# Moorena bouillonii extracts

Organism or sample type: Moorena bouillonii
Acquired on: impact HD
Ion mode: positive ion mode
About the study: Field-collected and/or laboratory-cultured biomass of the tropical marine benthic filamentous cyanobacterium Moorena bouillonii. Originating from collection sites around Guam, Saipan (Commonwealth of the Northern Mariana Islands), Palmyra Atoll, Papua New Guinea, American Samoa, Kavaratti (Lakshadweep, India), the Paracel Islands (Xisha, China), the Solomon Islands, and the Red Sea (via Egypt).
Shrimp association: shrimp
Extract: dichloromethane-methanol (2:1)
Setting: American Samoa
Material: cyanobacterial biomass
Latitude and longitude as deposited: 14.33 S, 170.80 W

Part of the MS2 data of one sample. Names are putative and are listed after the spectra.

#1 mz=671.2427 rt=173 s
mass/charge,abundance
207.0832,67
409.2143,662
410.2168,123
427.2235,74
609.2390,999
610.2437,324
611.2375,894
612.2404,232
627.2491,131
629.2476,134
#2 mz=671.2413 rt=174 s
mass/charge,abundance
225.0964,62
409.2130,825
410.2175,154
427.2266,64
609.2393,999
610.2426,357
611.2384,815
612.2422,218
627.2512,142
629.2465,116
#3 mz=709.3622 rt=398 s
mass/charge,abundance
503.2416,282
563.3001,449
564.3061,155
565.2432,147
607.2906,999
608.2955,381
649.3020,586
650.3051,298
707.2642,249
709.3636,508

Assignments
1 (671.2427): Formula C35H37F3N2O6S ([M+H]+), rings plus double bonds: 17. No structure assigned.
Fragment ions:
  609.2390 C34H36F3N2O3S+ loss of CH2O3
  627.2491 C34H38F3N2O4S+ loss of CO2
2 (671.2413): Formula only (level 4): C35H37F3N2O6S, [M+H]+.
Fragment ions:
  225.0964 C9H18FO3S+
  609.2393 C34H36F3N2O3S+ loss of CH2O3
  627.2512 C34H38F3N2O4S+ loss of CO2
3 (709.3622): C39H46FN8O4+ fits the precursor and fragments; [M+H]+ of C39H45FN8O4. Structure not assigned.
Fragment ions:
  503.2416 C27H31N6O4+
  565.2432 C31H31N7O4+•
  649.3020 C36H38FN8O3+ loss of C3H8O
  709.3636 precursor
